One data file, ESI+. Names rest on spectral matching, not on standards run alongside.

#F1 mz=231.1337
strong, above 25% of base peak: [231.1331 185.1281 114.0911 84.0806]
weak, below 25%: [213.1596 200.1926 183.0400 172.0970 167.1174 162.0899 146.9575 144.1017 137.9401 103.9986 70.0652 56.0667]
Ion C10H19N2O4+, likely [M+H]+ of C10H18N2O4; structure open. Class: Carboxylic acids and derivatives. (p = 0.81). Observed at 3.8 min.
Peak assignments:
m/z 70.0652 C4H8N+
m/z 84.0806 C5H10N+
m/z 114.0911 C6H12NO+
m/z 144.1017 C7H14NO2+ loss of C3H5NO2
m/z 167.1174 C9H15N2O+ loss of CH2O2 + H2O
m/z 172.0970 C8H14NO3+ loss of C2H5NO
m/z 185.1281 C9H17N2O2+ loss of CH2O2
m/z 231.1331 C10H19N2O4+ precursor

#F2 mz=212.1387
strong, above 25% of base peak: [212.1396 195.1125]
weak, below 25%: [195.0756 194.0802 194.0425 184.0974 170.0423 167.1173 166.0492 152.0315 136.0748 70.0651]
Ion formula C10H18N3O2+; adduct and structure open. (p = 0.98). Observed at 3.8 min.
Peak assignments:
m/z 167.1173 C9H15N2O+ loss of CH3NO
m/z 195.1125 C10H15N2O2+ loss of NH3
m/z 212.1396 C10H18N3O2+ precursor

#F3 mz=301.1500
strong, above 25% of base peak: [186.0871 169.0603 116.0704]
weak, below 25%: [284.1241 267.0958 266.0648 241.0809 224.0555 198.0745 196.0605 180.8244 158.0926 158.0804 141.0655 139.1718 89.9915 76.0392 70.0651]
Ion C12H21N4O5+, likely [M+H]+ of C12H20N4O5; structure open. (p = 0.99). Observed at 3.9 min.
Peak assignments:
m/z 70.0651 C4H8N+
m/z 76.0392 C2H6NO2+
m/z 116.0704 C5H10NO2+
m/z 141.0655 C6H9N2O2+
m/z 158.0804 C7H12NO3+
m/z 158.0926 C6H12N3O2+
m/z 169.0603 C7H9N2O3+
m/z 186.0871 C7H12N3O3+
m/z 196.0605 C9H10NO4+
m/z 241.0809 C10H13N2O5+ loss of C2H8N2
m/z 284.1241 C12H18N3O5+ loss of NH3

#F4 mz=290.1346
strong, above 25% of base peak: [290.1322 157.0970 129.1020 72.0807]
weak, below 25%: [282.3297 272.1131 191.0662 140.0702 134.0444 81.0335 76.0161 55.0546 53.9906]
Ion C11H20N3O6+, likely [M+H]+ of C11H19N3O6; structure open. (p = 0.99). Observed at 3.9 min.
Peak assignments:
m/z 55.0546 C4H7+
m/z 72.0807 C4H10N+
m/z 81.0335 C5H5O+
m/z 129.1020 C6H13N2O+
m/z 134.0444 C4H8NO4+
m/z 140.0702 C7H10NO2+
m/z 157.0970 C7H13N2O2+
m/z 191.0662 C6H11N2O5+ loss of C5H9NO
m/z 290.1322 C11H20N3O6+ precursor
Candidates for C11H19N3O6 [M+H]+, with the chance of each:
Val-Gly-Asp, CC(C)C(N)C(=O)NCC(=O)NC(CC(=O)O)C(=O)O: 0.50
not listed: 0.50

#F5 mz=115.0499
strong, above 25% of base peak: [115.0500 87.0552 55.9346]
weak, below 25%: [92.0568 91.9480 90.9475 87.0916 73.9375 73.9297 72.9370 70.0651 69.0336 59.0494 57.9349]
Ion C4H7N2O2+, likely [M+H]+ of C4H6N2O2; structure open. (p = 0.97). Observed at 3.9 min.
Peak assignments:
m/z 59.0494 C3H7O+ loss of CN2O
m/z 87.0552 C3H7N2O+ loss of CO
m/z 115.0500 C4H7N2O2+ precursor
Candidates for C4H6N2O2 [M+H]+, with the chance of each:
2,5-Diketopiperazine, OC1=NCC(O)=NC1: 0.07
Dioxy-creatinine, CN1CC(O)=NC1=O: 0.07
not listed: 0.86

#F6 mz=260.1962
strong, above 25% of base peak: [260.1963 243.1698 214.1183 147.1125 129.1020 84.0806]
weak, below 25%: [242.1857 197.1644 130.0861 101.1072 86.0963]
H-Lys-Leu-OH, C12H25N3O3, [M+H]+, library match (level 2). SMILES CC(C)CC(NC(=O)C(N)CCCCN)C(=O)O Alternative with the same formula: Lysyl-Isoleucine (CCC(C)C(NC(=O)C(N)CCCCN)C(=O)O). Compound class: Organic acids and derivatives > Carboxylic acids and derivatives. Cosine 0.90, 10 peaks. Observed at 3.9 min.
Peak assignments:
m/z 84.0806 C5H10N+
m/z 86.0963 C5H12N+
m/z 101.1072 C5H13N2+
m/z 129.1020 C6H13N2O+
m/z 130.0861 C6H12NO2+
m/z 147.1125 C6H15N2O2+
m/z 197.1644 C11H21N2O+ loss of CH5NO2
m/z 242.1857 C12H24N3O2+ loss of H2O
m/z 243.1698 C12H23N2O3+ loss of NH3
m/z 260.1963 C12H26N3O3+ precursor

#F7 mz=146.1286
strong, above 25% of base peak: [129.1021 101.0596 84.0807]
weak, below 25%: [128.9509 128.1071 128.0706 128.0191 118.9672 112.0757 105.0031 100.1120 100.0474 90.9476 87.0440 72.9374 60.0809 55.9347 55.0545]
Ion C6H16N3O+, likely [M+H]+ of C6H15N3O; structure open. Class: Carboxylic acids and derivatives. (p = 0.97). Observed at 4.0 min.
Peak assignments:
m/z 55.0545 C4H7+ loss of C2H9N3O
m/z 60.0809 C3H10N+ loss of C3H6N2O
m/z 84.0807 C5H10N+ loss of CH6N2O
m/z 129.1021 C6H13N2O+ loss of NH3
Candidates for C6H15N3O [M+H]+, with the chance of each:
Lysinamide, NCCCCC(N)C(N)=O: 0.48
not listed: 0.52

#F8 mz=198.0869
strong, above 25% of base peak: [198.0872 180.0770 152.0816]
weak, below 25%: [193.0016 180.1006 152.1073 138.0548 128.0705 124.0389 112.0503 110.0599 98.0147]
Ion C8H12N3O3+, likely [M+H]+ of C8H11N3O3; structure open. Class: Diazines. (p = 0.95). Observed at 4.0 min.
Peak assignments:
m/z 110.0599 C6H8NO+ loss of C2H4N2O2
m/z 112.0503 C4H6N3O+ loss of C4H6O2
m/z 124.0389 C6H6NO2+ loss of C2H6N2O
m/z 128.0705 C6H10NO2+ loss of C2H2N2O
m/z 138.0548 C7H8NO2+ loss of CH4N2O
m/z 152.0816 C7H10N3O+ loss of CH2O2
m/z 180.0770 C8H10N3O2+ loss of H2O
m/z 198.0872 C8H12N3O3+ precursor
Candidates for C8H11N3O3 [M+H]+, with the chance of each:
3-(2-amino-4-methyl-6-oxo-1H-pyrimidin-5-yl)propanoic acid, Cc1nc(N)[nH]c(=O)c1CCC(=O)O: 0.29
3-(3-methoxy-5-methyl-1,2,4-triazin-6-yl)propanoic acid, COc1nnc(CCC(=O)O)c(C)n1: 0.03
not listed: 0.68

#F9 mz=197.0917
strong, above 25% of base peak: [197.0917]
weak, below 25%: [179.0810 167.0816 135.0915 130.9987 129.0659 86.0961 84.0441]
Ion C9H13N2O3+, likely [M+H]+ of C9H12N2O3; structure open. (p = 0.86). Observed at 4.0 min.
Peak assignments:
m/z 84.0441 C4H6NO+
m/z 129.0659 C5H9N2O2+ loss of C4H4O
m/z 135.0915 C8H11N2+ loss of CH2O3
m/z 167.0816 C8H11N2O2+ loss of CH2O
m/z 179.0810 C9H11N2O2+ loss of H2O
m/z 197.0917 C9H13N2O3+ precursor

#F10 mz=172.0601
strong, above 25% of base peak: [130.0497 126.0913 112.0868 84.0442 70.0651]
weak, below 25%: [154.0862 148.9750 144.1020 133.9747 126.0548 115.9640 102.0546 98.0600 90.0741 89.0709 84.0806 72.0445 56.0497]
Ion formula C7H10NO4+; adduct and structure open. Class: Carboxylic acids and derivatives. (p = 1.00). Observed at 4.0 min.
Peak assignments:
m/z 56.0497 C3H6N+
m/z 70.0651 C4H8N+
m/z 72.0445 C3H6NO+
m/z 84.0442 C4H6NO+ loss of C3H4O3
m/z 84.0806 C5H10N+ loss of C2O4
m/z 102.0546 C4H8NO2+ loss of C3H2O2
m/z 126.0548 C6H8NO2+ loss of CH2O2
m/z 130.0497 C5H8NO3+ loss of C2H2O
Candidates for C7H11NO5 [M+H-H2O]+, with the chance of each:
N-acetyl-dl-glutamic acid, CC(=O)NC(CCC(=O)O)C(=O)O: 0.13
not listed: 0.87

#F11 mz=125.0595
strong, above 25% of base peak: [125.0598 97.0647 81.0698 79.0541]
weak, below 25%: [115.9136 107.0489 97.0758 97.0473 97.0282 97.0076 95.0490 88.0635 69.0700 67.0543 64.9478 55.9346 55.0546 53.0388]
Ion formula C7H9O2+; adduct and structure open. (p = 1.00). Observed at 4.1 min.
Peak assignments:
m/z 53.0388 C4H5+ loss of C3H4O2
m/z 55.0546 C4H7+ loss of C3H2O2
m/z 67.0543 C5H7+ loss of C2H2O2
m/z 69.0700 C5H9+ loss of C2O2
m/z 79.0541 C6H7+ loss of CH2O2
m/z 81.0698 C6H9+ loss of CO2
m/z 95.0490 C6H7O+ loss of CH2O
m/z 97.0282 C5H5O2+ loss of C2H4
m/z 97.0647 C6H9O+ loss of CO
m/z 107.0489 C7H7O+ loss of H2O
m/z 125.0598 C7H9O2+ precursor

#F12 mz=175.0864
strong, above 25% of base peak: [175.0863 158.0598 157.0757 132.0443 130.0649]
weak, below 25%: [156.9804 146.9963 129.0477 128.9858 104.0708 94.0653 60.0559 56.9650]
Ion formula C10H11N2O+; adduct and structure open. May be an in-source fragment. (p = 0.99). Observed at 4.1 min.
Peak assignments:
m/z 130.0649 C9H8N+ loss of CH3NO
m/z 132.0443 C8H6NO+ loss of C2H5N
m/z 157.0757 C10H9N2+ loss of H2O
m/z 158.0598 C10H8NO+ loss of NH3
m/z 175.0863 C10H11N2O+ precursor

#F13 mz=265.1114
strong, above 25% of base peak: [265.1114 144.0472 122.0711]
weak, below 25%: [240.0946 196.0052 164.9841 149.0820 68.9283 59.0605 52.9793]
Ion formula C12H17N4OS+; adduct and structure open. Class: Diazines. (p = 1.00). Observed at 4.1 min.
Peak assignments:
m/z 59.0605 C2H7N2+
m/z 122.0711 C6H8N3+
m/z 144.0472 C6H10NOS+
m/z 149.0820 C7H9N4+
m/z 265.1114 C12H17N4OS+ precursor

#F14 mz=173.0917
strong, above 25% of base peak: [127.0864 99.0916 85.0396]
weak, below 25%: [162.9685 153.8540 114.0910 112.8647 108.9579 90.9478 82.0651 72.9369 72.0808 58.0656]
Ion formula C7H13N2O3+; adduct and structure open. Class: Carboxylic acids and derivatives. (p = 0.98). Observed at 4.2 min.
Peak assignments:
m/z 72.0808 C4H10N+
m/z 82.0651 C5H8N+ loss of C2H5NO3
m/z 85.0396 C3H5N2O+ loss of C4H8O2
m/z 99.0916 C5H11N2+ loss of C2H2O3
m/z 114.0910 C6H12NO+ loss of CHNO2
m/z 127.0864 C6H11N2O+ loss of CH2O2

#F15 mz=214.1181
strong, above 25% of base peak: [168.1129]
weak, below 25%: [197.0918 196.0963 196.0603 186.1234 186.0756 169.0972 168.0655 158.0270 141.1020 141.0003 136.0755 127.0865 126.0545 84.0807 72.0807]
Ion C9H16N3O3+, likely [M+H]+ of C9H15N3O3; structure open. Class: Carboxylic acids and derivatives. (p = 0.92). Observed at 4.2 min.
Peak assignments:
m/z 72.0807 C4H10N+
m/z 84.0807 C5H10N+
m/z 127.0865 C6H11N2O+ loss of C3H5NO2
m/z 141.1020 C7H13N2O+ loss of C2H3NO2
m/z 168.1129 C8H14N3O+ loss of CH2O2
m/z 169.0972 C8H13N2O2+ loss of CH3NO
m/z 186.1234 C8H16N3O2+ loss of CO
m/z 197.0918 C9H13N2O3+ loss of NH3

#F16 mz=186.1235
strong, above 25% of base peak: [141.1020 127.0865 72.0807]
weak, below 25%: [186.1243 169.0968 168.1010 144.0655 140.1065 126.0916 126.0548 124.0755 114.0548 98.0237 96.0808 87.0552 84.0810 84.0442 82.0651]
Ion formula probably C8H16N3O2+. Class: Carboxylic acids and derivatives. (p = 0.89). Observed at 4.2 min.
Peak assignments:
m/z 72.0807 C4H10N+
m/z 82.0651 C5H8N+
m/z 84.0442 C4H6NO+
m/z 87.0552 C3H7N2O+ loss of C5H9NO
m/z 96.0808 C6H10N+ loss of C2H6N2O2
m/z 98.0237 C4H4NO2+ loss of C4H12N2
m/z 124.0755 C7H10NO+ loss of CH6N2O
m/z 126.0548 C6H8NO2+ loss of C2H8N2
m/z 127.0865 C6H11N2O+ loss of C2H5NO
m/z 141.1020 C7H13N2O+ loss of CH3NO
m/z 169.0968 C8H13N2O2+ loss of NH3
m/z 186.1243 C8H16N3O2+ precursor

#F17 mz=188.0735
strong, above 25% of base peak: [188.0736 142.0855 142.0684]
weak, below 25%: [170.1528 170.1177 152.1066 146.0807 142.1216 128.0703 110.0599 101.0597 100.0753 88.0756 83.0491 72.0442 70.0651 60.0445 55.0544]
Ion formula probably C8H14NO2S+. Class: Carboxylic acids and derivatives. (p = 0.73). Observed at 4.2 min.
Peak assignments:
m/z 60.0445 C2H6NO+
m/z 83.0491 C5H7O+
m/z 88.0756 C4H10NO+ loss of C4H4OS
m/z 100.0753 C5H10NO+ loss of C3H4OS
m/z 101.0597 C5H9O2+ loss of C3H5NS
m/z 128.0703 C6H10NO2+ loss of C2H4S
m/z 142.0684 C7H12NS+ loss of CH2O2
m/z 142.0855 C7H12NO2+ loss of CH2S
m/z 188.0736 C8H14NO2S+ precursor

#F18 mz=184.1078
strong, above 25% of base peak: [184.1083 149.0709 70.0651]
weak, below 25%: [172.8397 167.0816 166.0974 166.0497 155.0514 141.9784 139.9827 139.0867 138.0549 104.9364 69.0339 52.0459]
Ion formula C8H14N3O2+; adduct and structure open. (p = 1.00). Observed at 4.2 min.
Peak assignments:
m/z 70.0651 C4H8N+
m/z 138.0549 C7H8NO2+ loss of CH6N2
m/z 139.0867 C7H11N2O+ loss of CH3NO
m/z 149.0709 C8H9N2O+ loss of H2O + NH3
m/z 166.0974 C8H12N3O+ loss of H2O
m/z 167.0816 C8H11N2O2+ loss of NH3
m/z 184.1083 C8H14N3O2+ precursor

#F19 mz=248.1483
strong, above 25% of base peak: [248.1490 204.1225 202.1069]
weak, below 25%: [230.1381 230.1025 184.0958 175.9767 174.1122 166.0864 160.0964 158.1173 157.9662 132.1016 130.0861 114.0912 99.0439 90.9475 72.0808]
Ion C11H22NO5+, likely [M+H]+ of C11H21NO5; structure open. Class: Carboxylic acids and derivatives. (p = 0.96). Observed at 4.2 min.
Peak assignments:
m/z 99.0439 C5H7O2+
m/z 114.0912 C6H12NO+
m/z 130.0861 C6H12NO2+
m/z 132.1016 C6H14NO2+
m/z 158.1173 C8H16NO2+ loss of C3H6O3
m/z 160.0964 C7H14NO3+ loss of C4H8O2
m/z 174.1122 C8H16NO3+ loss of C3H6O2
m/z 184.0958 C9H14NO3+ loss of C2H8O2
m/z 202.1069 C9H16NO4+ loss of C2H6O
m/z 204.1225 C9H18NO4+ loss of C2H4O
m/z 230.1381 C11H20NO4+ loss of H2O
m/z 248.1490 C11H22NO5+ precursor

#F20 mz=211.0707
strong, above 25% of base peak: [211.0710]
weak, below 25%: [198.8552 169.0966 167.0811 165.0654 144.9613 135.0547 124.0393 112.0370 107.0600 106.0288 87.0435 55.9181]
Ion C9H11N2O4+, likely [M+H]+ of C9H10N2O4; structure open. (p = 0.93). Observed at 4.3 min.
Peak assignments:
m/z 87.0435 C4H7O2+
m/z 106.0288 C6H4NO+
m/z 107.0600 C6H7N2+
m/z 124.0393 C6H6NO2+ loss of C3H5NO2
m/z 135.0547 C7H7N2O+ loss of C2H4O3
m/z 165.0654 C8H9N2O2+ loss of CH2O2
m/z 167.0811 C8H11N2O2+ loss of CO2
m/z 211.0710 C9H11N2O4+ precursor

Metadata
Organism or sample type: Homo sapiens
Sample: treatment: omnivore diet; method: LC-MS/MS positive, data-dependent MS2 setting IE2; material: stool; extract: wet
Study: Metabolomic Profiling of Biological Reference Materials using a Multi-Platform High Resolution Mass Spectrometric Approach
